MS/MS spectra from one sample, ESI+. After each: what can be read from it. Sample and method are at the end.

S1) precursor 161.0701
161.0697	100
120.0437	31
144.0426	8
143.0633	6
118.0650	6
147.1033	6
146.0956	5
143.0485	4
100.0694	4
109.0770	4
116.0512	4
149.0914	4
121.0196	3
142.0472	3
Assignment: Best ion formula, uncertain: C9H9N2O+. Observed at 69 s.
Assigned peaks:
  161.0697 = C9H9N2O+ (precursor)
  144.0426 = C9H6NO+ (loss of NH3)
  120.0437 = C7H6NO+ (loss of C2H3N)
  118.0650 = C8H8N+ (loss of HNCO)

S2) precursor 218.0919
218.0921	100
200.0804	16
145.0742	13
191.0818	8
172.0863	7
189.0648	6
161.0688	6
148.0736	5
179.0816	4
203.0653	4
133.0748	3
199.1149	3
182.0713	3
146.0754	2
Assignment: Likely formula C11H11N3O2 ([M+H]+, ion C11H12N3O2+). Observed at 73 s.
Assigned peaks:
  218.0921 = C11H12N3O2+ (precursor)
  200.0804 = C11H10N3O+ (loss of H2O)
  191.0818 = C10H11N2O2+ (loss of HCN)
  189.0648 = C10H9N2O2+ (loss of CH3N)
  182.0713 = C11H8N3+ (loss of 2 H2O)
  179.0816 = C9H11N2O2+ (loss of C2HN)
  172.0863 = C10H10N3+ (loss of CH2O2)
  161.0688 = C9H9N2O+ (loss of C2H3NO)
  148.0736 = C9H10NO+ (loss of C2H2N2O)
  145.0742 = C9H9N2+ (loss of C2H3NO2)
  133.0748 = C8H9N2+ (loss of C3H3NO2)

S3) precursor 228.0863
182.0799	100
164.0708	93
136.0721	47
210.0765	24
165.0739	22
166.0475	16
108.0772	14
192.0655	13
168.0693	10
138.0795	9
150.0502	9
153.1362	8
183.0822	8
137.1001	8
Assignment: Likely formula C10H13NO5 ([M+H]+, ion C10H14NO5+). Observed at 133 s.
Assigned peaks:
  210.0765 = C10H12NO4+ (loss of H2O)
  192.0655 = C10H10NO3+ (loss of 2 H2O)
  182.0799 = C9H12NO3+ (loss of CH2O2)
  166.0475 = C8H8NO3+ (loss of C2H6O2)
  164.0708 = C9H10NO2+ (loss of CH2O2 + H2O)

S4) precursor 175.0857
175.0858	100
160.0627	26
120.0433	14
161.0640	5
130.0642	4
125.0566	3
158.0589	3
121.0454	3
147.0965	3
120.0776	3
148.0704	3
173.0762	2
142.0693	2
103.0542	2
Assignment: Likely formula C10H10N2O ([M+H]+, ion C10H11N2O+). Observed at 145 s.
Assigned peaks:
  175.0858 = C10H11N2O+ (precursor)
  158.0589 = C10H8NO+ (loss of NH3)
  130.0642 = C9H8N+ (loss of CH3NO)
  120.0433 = C7H6NO+ (loss of C3H5N)
  103.0542 = C8H7+ (loss of C2H4N2O)
Candidates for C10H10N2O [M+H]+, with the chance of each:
  2-ethyl-3H-quinazolin-4-one, CCc1nc2ccccc2c(=O)[nH]1 0.21
  other 0.79

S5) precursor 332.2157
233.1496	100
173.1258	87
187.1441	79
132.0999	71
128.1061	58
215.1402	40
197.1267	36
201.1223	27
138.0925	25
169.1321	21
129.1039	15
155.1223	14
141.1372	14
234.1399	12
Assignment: Likely formula C15H29N3O5 ([M+H]+, ion C15H30N3O5+). Class: Polypeptides. Observed at 151 s.
Assigned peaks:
  233.1496 = C10H21N2O4+ (loss of C5H9NO)
  201.1223 = C9H17N2O3+
  197.1267 = C10H17N2O2+
  187.1441 = C9H19N2O2+
  169.1321 = C9H17N2O+
  141.1372 = C8H17N2+
  132.0999 = C6H14NO2+
  128.1061 = C7H14NO+
Candidates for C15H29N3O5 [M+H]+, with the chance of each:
  Val-Thr-Ile, CCC(C)C(NC(=O)C(NC(=O)C(N)C(C)C)C(C)O)C(=O)O 0.08
  Val-Thr-Leu, CC(C)CC(NC(=O)C(NC(=O)C(N)C(C)C)C(C)O)C(=O)O 0.06
  other 0.86

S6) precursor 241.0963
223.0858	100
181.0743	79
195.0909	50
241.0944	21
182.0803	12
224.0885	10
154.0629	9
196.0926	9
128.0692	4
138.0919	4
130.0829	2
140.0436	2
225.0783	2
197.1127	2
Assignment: Tentative: 3-(9H-pyrido(3,4-b)indol-1-yl)propanoic acid (C14H12N2O2, [M+H]+), O=C(O)CCc1nccc2c1[nH]c1ccccc12, or a close isomer. (Harmala alkaloids). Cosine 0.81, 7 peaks. Observed at 171 s.
Assigned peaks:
  241.0944 = C14H13N2O2+ (precursor)
  223.0858 = C14H11N2O+ (loss of H2O)
  195.0909 = C13H11N2+ (loss of CH2O2)
  181.0743 = C12H9N2+ (loss of C2H4O2)
  154.0629 = C11H8N+ (loss of C3H5NO2)

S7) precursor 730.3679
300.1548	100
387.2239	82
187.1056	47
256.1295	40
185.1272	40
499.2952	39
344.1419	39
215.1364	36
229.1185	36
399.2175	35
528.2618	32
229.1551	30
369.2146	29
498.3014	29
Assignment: No confident match or formula. Observed at 195 s.

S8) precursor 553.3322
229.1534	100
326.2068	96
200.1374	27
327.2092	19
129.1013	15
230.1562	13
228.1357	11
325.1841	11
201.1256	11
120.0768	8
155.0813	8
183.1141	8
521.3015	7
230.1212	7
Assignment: Likely formula C26H44N6O7 ([M+H]+, ion C26H45N6O7+). Class: Polypeptides. Observed at 205 s.
Assigned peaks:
  521.3015 = C25H41N6O6+ (loss of CH4O)
  229.1534 = C11H21N2O3+
  201.1256 = C14H17O+
  200.1374 = C9H18N3O2+
  155.0813 = C7H11N2O2+
  129.1013 = C6H13N2O+
  120.0768 = C3H10N3O2+
Candidates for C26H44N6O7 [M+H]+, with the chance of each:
  CCC(C)C(NC(=O)C(N)CC(N)=O)C(=O)N1CCCC1C(=O)N1CCCC1C(=O)NC(CC(C)C)C(=O)O 0.30
  CCC(C)C(NC(=O)C1CCCN1C(=O)C1CCCN1C(=O)C(NC(=O)C(N)CC(N)=O)C(C)CC)C(=O)O (in silico) 0.08
  other 0.62

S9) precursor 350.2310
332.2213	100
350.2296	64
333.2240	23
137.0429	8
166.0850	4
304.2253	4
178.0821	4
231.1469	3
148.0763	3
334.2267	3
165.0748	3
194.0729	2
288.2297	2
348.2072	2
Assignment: The ion is C20H32NO4+. Observed at 221 s.
Assigned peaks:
  350.2296 = C20H32NO4+ (precursor)
  332.2213 = C20H30NO3+ (loss of H2O)
  304.2253 = C19H30NO2+ (loss of CH2O2)
  166.0850 = C9H12NO2+
Candidates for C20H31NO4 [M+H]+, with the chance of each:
  2-hydroxy-5-(tridecanoylamino)benzoic acid, CCCCCCCCCCCCC(=O)Nc1ccc(O)c(C(=O)O)c1 0.19
  other 0.81

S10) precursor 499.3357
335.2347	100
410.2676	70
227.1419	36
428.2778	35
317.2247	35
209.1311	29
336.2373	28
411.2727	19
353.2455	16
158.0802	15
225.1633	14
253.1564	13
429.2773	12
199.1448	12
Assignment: Likely formula C26H43NO7 ([M+NH4]+, ion C26H47N2O7+). Class: Steroids and steroid derivatives. Observed at 227 s.
Assigned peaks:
  428.2778 = C26H38NO4+ (loss of H9NO3)
  410.2676 = C26H36NO3+ (loss of H11NO4)
  353.2455 = C24H33O2+
  335.2347 = C24H31O+
  253.1564 = C18H21O+
  227.1419 = C16H19O+
  225.1633 = C17H21+
  209.1311 = C16H17+
  199.1448 = C10H19N2O2+
  158.0802 = C7H12NO3+

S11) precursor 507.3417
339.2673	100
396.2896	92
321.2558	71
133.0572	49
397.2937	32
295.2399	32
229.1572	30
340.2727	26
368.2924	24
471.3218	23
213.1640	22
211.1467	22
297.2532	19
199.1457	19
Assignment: Likely formula C28H46N2O6 ([M+H]+, ion C28H47N2O6+). Class: Steroids and steroid derivatives. Observed at 296 s.
Assigned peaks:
  471.3218 = C28H43N2O4+ (loss of 2 H2O)
  396.2896 = C26H38NO2+
  368.2924 = C25H38NO+
  339.2673 = C24H35O+
  297.2532 = C17H33N2O2+
  295.2399 = C22H31+
  229.1572 = C16H21O+
  213.1640 = C16H21+
  211.1467 = C16H19+
  199.1457 = C15H19+

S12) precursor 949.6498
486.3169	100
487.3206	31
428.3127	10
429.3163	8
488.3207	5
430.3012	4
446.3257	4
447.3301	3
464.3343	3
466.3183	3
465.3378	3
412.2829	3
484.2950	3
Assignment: The ion is C54H90N2NaO10+. Class: Steroids and steroid derivatives. Observed at 331 s.

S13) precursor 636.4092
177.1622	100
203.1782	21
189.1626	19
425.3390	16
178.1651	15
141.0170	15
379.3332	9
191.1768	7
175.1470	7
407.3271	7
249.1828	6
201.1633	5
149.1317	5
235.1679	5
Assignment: Likely formula C35H54O9 ([M+NH4]+, ion C35H58NO9+). Observed at 334 s.
Assigned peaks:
  425.3390 = C29H45O2+
  407.3271 = C29H43O+
  379.3332 = C28H43+
  249.1828 = C16H25O2+
  235.1679 = C15H23O2+
  203.1782 = C15H23+
  201.1633 = C15H21+
  191.1768 = C14H23+
  189.1626 = C14H21+
  177.1622 = C13H21+
  175.1470 = C13H19+
  149.1317 = C11H17+
  141.0170 = C6H5O4+

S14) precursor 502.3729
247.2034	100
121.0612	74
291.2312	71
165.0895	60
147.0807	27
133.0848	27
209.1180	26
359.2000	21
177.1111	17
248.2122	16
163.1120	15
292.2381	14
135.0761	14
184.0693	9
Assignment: The ion is C27H52NO7+. Class: Benzene and substituted derivatives. Observed at 392 s.
Assigned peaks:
  247.2034 = C17H27O+
  165.0895 = C10H13O2+
  163.1120 = C11H15O+
  147.0807 = C10H11O+

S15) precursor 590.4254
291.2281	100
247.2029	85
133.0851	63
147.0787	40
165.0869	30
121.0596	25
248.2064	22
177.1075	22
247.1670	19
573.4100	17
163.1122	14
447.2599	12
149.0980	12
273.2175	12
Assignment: Likely formula C31H56O9 ([M+NH4]+, ion C31H60NO9+). Observed at 393 s.
Assigned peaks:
  447.2599 = C22H39O9+
  291.2281 = C19H31O2+
  273.2175 = C19H29O+
  247.2029 = C17H27O+
  247.1670 = C16H23O2+
  163.1122 = C11H15O+
  147.0787 = C10H11O+
Candidates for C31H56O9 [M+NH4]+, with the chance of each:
  CCCCCCCCCc1ccc(OCCOCCOCCOCCOCCOCCOCCOCCO)cc1 0.48
  CCC(C)CCC(CC)c1ccc(OCCOCCOCCOCCOCCOCCOCCOCCO)cc1 0.04
  CCCCCCC(C)(C)c1ccc(OCCOCCOCCOCCOCCOCCOCCOCCO)cc1 0.04
  CCCCC(CCCC)c1ccc(OCCOCCOCCOCCOCCOCCOCCOCCO)cc1 0.03
  other 0.41

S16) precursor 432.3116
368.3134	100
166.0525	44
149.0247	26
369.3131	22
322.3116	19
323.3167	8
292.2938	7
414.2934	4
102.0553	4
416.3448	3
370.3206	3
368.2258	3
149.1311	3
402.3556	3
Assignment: Likely formula C23H45NO4S ([M+H]+, ion C23H46NO4S+). Class: Carboxylic acids and derivatives. Observed at 414 s.
Assigned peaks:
  368.3134 = C22H42NO3+ (loss of CH4OS)
  322.3116 = C21H40NO+
  166.0525 = C5H12NO3S+
  149.0247 = C5H9O3S+
Candidates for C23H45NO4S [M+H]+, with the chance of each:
  4-methylsulfinyl-2-(octadecanoylamino)butanoic acid, CCCCCCCCCCCCCCCCCC(=O)NC(CCS(C)=O)C(=O)O (in silico) 0.13
  other 0.87

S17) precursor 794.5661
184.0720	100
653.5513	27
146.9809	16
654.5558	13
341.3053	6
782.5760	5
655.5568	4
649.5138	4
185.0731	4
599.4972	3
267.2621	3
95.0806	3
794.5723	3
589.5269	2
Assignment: The ion is C45H81NO8P+. Class: Glycerophospholipids. Observed at 488 s.
Assigned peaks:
  794.5723 = C45H81NO8P+ (precursor)
  653.5513 = C43H73O4+
  341.3053 = C21H41O3+
  184.0720 = C5H15NO4P+

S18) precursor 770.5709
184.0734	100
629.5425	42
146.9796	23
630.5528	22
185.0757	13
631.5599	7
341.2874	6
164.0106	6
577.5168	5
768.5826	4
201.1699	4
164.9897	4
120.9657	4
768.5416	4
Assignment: The ion is C43H81NO8P+. Class: Glycerophospholipids. Observed at 557 s.
Assigned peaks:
  630.5528 = C37H77NO4P+
  577.5168 = C37H69O4+
  164.0106 = C4H7NO4P+

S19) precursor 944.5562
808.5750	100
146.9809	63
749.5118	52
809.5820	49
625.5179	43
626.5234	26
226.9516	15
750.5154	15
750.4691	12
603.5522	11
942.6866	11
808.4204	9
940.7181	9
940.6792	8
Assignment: No annotation. Observed at 603 s.

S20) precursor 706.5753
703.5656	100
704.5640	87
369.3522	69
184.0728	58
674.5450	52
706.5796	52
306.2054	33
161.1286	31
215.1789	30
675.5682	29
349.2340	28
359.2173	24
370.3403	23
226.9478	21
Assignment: Lipid: PC O-31:0 (C39H80NO7P, [M+H]+). Observed at 651 s.
Assigned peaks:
  674.5450 = C38H77NO6P+ (loss of CH4O)
  369.3522 = C27H45+
  349.2340 = C21H33O4+
  306.2054 = C18H28NO3+
  215.1789 = C16H23+
  184.0728 = C5H15NO4P+

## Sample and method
Source given for the study: animalia
Acquired on: maXis
Preparation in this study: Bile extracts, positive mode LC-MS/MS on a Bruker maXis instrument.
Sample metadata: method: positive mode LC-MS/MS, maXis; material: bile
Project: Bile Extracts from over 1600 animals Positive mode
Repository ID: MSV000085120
